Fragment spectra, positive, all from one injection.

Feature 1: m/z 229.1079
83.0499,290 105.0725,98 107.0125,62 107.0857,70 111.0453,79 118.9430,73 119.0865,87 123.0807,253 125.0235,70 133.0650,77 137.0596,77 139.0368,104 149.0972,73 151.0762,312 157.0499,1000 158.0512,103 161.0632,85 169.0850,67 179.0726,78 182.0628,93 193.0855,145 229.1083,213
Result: Likely formula C11H16O5 ([M+H]+, ion C11H17O5+). (p = 0.96). RT = 2.6 min.
Peak assignments: m/z 229.1083 C11H17O5+ (precursor); m/z 193.0855 C11H13O3+; m/z 157.0499 C7H9O4+; m/z 151.0762 C9H11O2+; m/z 149.0972 C10H13O+; m/z 133.0650 C9H9O+; m/z 125.0235 C6H5O3+; m/z 123.0807 C8H11O+; m/z 119.0865 C9H11+; m/z 111.0453 C6H7O2+; m/z 107.0857 C8H11+; m/z 83.0499 C5H7O+
Ranked candidates for C11H16O5 [M+H]+: 15% CCC(C)(O)c1oc(=O)cc(OC)c1CO (in silico); 85% something else

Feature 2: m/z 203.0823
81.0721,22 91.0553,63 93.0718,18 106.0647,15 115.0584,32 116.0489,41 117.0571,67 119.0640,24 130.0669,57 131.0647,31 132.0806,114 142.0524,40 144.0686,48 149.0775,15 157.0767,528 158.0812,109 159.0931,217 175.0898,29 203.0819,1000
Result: Likely formula C11H10N2O2 ([M+H]+, ion C11H11N2O2+). (p = 0.97). RT = 3.0 min.
Peak assignments: m/z 203.0819 C11H11N2O2+ (precursor); m/z 159.0931 C10H11N2+; m/z 157.0767 C10H9N2+; m/z 132.0806 C9H10N+; m/z 117.0571 C8H7N+•; m/z 116.0489 C8H6N+; m/z 91.0553 C7H7+
Ranked candidates for C11H10N2O2 [M+H]+: 38% 2,3-dimethylquinoxaline-6-carboxylic acid, Cc1nc2ccc(C(=O)O)cc2nc1C; 62% something else

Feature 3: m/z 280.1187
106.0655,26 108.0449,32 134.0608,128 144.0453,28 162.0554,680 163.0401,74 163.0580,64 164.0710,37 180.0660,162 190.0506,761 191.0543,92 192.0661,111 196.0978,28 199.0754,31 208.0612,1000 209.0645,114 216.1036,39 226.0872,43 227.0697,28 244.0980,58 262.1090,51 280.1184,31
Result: Composition C14H18NO5+; not identified further. (p = 1.00). RT = 3.2 min.
Peak assignments: m/z 280.1184 C14H18NO5+ (precursor); m/z 262.1090 C14H16NO4+; m/z 244.0980 C14H14NO3+; m/z 226.0872 C14H12NO2+; m/z 208.0612 C10H10NO4+; m/z 192.0661 C10H10NO3+; m/z 190.0506 C10H8NO3+; m/z 180.0660 C9H10NO3+; m/z 163.0401 C9H7O3+; m/z 162.0554 C9H8NO2+; m/z 134.0608 C8H8NO+

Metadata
Source: ChrysosporiumMerdarium
MS platform: impact HD
Preparation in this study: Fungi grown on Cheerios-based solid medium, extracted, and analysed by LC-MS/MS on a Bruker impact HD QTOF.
Material: fungal culture extract
Medium: Cheerios-based medium
Study: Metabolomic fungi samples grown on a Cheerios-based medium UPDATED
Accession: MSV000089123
